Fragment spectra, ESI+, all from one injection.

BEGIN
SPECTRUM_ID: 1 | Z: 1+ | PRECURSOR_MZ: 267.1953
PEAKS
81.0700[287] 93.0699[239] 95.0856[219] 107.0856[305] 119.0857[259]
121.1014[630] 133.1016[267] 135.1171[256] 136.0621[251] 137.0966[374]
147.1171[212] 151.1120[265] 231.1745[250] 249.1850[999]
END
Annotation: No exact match. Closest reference: FA 18:2;O3 ([M+H-2H2O]+ 293.2111), shifted by -26.0157 (-C2H2). Ion formula C16H27O3+. The scaffold is a hypothesis. Retention time: 3.9 min.
Peak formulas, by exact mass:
m/z 81.0700 C6H9+
m/z 93.0699 C7H9+
m/z 95.0856 C7H11+
m/z 107.0856 C8H11+
m/z 119.0857 C9H11+
m/z 121.1014 C9H13+
m/z 133.1016 C10H13+
m/z 135.1171 C10H15+
m/z 137.0966 C9H13O+
m/z 147.1171 C11H15+
m/z 151.1120 C10H15O+
m/z 231.1745 C16H23O+ (loss of 2 H2O)
m/z 249.1850 C16H25O2+ (loss of H2O)

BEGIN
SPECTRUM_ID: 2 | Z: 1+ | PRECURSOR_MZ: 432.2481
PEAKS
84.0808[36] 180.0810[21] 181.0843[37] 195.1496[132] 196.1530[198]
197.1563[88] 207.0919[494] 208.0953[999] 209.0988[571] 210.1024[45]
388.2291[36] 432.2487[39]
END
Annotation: Not annotated. Retention time: 3.8 min.

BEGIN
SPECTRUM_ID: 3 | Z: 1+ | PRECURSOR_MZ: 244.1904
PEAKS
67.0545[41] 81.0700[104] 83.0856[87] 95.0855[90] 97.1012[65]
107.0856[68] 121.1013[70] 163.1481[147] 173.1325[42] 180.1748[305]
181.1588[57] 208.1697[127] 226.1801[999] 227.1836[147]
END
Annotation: Ion C13H26NO3+, likely [M+H]+ of C13H25NO3; structure open. Likely class: Fatty Acyls. (p = 0.98). Retention time: 3.8 min.
Peak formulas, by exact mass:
m/z 67.0545 C5H7+
m/z 81.0700 C6H9+
m/z 83.0856 C6H11+
m/z 95.0855 C7H11+
m/z 97.1012 C7H13+
m/z 107.0856 C8H11+
m/z 121.1013 C9H13+
m/z 163.1481 C12H19+ (loss of CH7NO3)
m/z 173.1325 C13H17+ (loss of H9NO3)
m/z 180.1748 C12H22N+ (loss of CH2O2 + H2O)
m/z 181.1588 C12H21O+ (loss of CH5NO2)
m/z 208.1697 C13H22NO+ (loss of 2 H2O)
m/z 226.1801 C13H24NO2+ (loss of H2O)
Candidates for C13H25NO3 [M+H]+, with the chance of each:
13-amino-13-oxotridecanoic acid, NC(=O)CCCCCCCCCCCC(=O)O (in silico), p=0.21
other, p=0.79

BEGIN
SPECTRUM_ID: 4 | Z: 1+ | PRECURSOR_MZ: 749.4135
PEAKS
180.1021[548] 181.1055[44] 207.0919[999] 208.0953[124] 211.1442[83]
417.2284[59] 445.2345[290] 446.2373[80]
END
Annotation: Unknown. Retention time: 3.9 min.

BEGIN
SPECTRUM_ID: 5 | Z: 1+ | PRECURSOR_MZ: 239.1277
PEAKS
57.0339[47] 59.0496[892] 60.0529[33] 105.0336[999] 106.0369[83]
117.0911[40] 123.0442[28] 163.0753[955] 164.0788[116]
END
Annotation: Ion C13H19O4+, likely [M+H]+ of C13H18O4; structure open. Likely class: Benzene and substituted derivatives. (p = 0.99). Retention time: 3.9 min.
Peak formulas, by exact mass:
m/z 57.0339 C3H5O+
m/z 59.0496 C3H7O+
m/z 105.0336 C7H5O+
m/z 163.0753 C10H11O2+ (loss of C3H8O2)
Candidates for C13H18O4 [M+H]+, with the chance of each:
1-(1-hydroxypropan-2-yloxy)propan-2-yl benzoate, CC(CO)OCC(C)OC(=O)c1ccccc1, p=0.05
3-(3-hydroxypropoxy)propyl benzoate, O=C(OCCCOCCCO)c1ccccc1, p=0.04
1-(2-hydroxypropoxy)propan-2-yl benzoate, CC(O)COCC(C)OC(=O)c1ccccc1, p=0.03
other, p=0.88

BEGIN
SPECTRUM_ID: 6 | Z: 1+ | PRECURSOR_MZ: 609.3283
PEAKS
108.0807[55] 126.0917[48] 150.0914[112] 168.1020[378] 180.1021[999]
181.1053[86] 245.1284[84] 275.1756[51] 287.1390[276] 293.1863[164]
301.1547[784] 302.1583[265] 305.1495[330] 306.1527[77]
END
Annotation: Composition C33H45N4O7+; not identified further. Likely class: Tetrapyrroles and derivatives. (p = 0.97). Retention time: 4.0 min.
Peak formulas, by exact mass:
m/z 108.0807 C7H10N+
m/z 126.0917 C7H12NO+
m/z 150.0914 C9H12NO+
m/z 168.1020 C9H14NO2+
m/z 180.1021 C10H14NO2+
m/z 245.1284 C14H17N2O2+
m/z 275.1756 C16H23N2O2+
m/z 287.1390 C16H19N2O3+
m/z 293.1863 C16H25N2O3+
m/z 301.1547 C17H21N2O3+
m/z 305.1495 C16H21N2O4+

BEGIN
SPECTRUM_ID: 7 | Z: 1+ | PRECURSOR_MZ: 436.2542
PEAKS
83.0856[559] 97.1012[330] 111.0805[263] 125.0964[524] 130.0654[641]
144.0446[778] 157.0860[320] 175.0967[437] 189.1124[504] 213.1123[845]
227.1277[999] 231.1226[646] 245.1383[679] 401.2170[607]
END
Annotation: Composition C20H38NO9+; not identified further. Likely class: Glycerolipids. (p = 0.98). Retention time: 3.8 min.
Peak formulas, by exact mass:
m/z 83.0856 C6H11+
m/z 97.1012 C7H13+
m/z 111.0805 C7H11O+
m/z 125.0964 C8H13O+
m/z 157.0860 C8H13O3+
m/z 175.0967 C8H15O4+
m/z 189.1124 C9H17O4+
m/z 213.1123 C11H17O4+
m/z 227.1277 C12H19O4+
m/z 231.1226 C11H19O5+
m/z 245.1383 C12H21O5+
m/z 401.2170 C20H33O8+ (loss of H2O + NH3)

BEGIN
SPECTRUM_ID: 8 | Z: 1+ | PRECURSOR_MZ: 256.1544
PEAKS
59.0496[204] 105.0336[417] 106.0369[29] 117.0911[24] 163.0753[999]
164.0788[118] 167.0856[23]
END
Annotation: Composition C13H22NO4+; not identified further. Likely class: Benzene and substituted derivatives. (p = 1.00). Retention time: 3.9 min.
Peak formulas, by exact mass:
m/z 59.0496 C3H7O+
m/z 105.0336 C7H5O+
m/z 163.0753 C10H11O2+ (loss of C3H11NO2)

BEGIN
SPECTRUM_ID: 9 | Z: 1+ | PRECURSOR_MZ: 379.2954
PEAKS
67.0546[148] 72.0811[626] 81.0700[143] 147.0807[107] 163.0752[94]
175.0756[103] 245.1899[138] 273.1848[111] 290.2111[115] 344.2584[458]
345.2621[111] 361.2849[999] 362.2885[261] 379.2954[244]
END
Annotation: Ion C22H39N2O3+, likely [M+H]+ of C22H38N2O3; structure open. (p = 0.89). Retention time: 3.9 min.
Peak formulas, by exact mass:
m/z 67.0546 C5H7+
m/z 72.0811 C4H10N+
m/z 81.0700 C6H9+
m/z 147.0807 C10H11O+
m/z 163.0752 C10H11O2+
m/z 175.0756 C11H11O2+
m/z 245.1899 C17H25O+
m/z 290.2111 C18H28NO2+ (loss of C4H11NO)
m/z 344.2584 C22H34NO2+ (loss of H2O + NH3)
m/z 361.2849 C22H37N2O2+ (loss of H2O)
m/z 379.2954 C22H39N2O3+ precursor

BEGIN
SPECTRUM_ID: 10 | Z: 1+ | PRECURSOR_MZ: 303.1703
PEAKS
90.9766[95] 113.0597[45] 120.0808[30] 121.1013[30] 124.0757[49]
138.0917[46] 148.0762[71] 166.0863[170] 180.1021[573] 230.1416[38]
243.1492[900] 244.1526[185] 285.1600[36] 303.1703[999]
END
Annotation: Composition C17H23N2O3+; not identified further. (p = 0.97). Retention time: 4.0 min.
Peak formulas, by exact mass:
m/z 113.0597 C6H9O2+
m/z 124.0757 C7H10NO+
m/z 138.0917 C8H12NO+
m/z 148.0762 C9H10NO+
m/z 166.0863 C9H12NO2+
m/z 180.1021 C10H14NO2+
m/z 243.1492 C15H19N2O+ (loss of C2H4O2)
m/z 285.1600 C17H21N2O2+ (loss of H2O)
m/z 303.1703 C17H23N2O3+ precursor

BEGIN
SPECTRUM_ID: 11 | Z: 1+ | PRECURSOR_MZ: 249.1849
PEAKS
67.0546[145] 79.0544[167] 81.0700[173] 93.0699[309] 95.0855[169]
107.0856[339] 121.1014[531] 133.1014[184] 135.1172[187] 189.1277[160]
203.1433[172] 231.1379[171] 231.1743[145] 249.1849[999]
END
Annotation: Composition C16H25O2+; not identified further. (p = 1.00). Retention time: 3.9 min.
Peak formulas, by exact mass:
m/z 67.0546 C5H7+
m/z 79.0544 C6H7+
m/z 81.0700 C6H9+
m/z 93.0699 C7H9+
m/z 95.0855 C7H11+
m/z 107.0856 C8H11+
m/z 121.1014 C9H13+
m/z 133.1014 C10H13+
m/z 135.1172 C10H15+
m/z 189.1277 C13H17O+ (loss of C3H8O)
m/z 203.1433 C14H19O+ (loss of C2H6O)
m/z 231.1743 C16H23O+ (loss of H2O)
m/z 249.1849 C16H25O2+ precursor

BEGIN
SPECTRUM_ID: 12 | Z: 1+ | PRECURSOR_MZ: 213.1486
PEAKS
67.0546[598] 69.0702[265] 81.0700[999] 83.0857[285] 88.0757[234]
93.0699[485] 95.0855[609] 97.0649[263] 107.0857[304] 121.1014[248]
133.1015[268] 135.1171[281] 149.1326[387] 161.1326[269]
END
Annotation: Composition C12H21O3+; not identified further. (p = 1.00). Retention time: 3.9 min.
Peak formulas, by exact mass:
m/z 67.0546 C5H7+
m/z 69.0702 C5H9+
m/z 81.0700 C6H9+
m/z 83.0857 C6H11+
m/z 93.0699 C7H9+
m/z 95.0855 C7H11+
m/z 97.0649 C6H9O+
m/z 107.0857 C8H11+
m/z 121.1014 C9H13+ (loss of C3H8O3)
m/z 133.1015 C10H13+ (loss of C2H8O3)
m/z 135.1171 C10H15+ (loss of C2H6O3)
m/z 149.1326 C11H17+ (loss of CH2O2 + H2O)

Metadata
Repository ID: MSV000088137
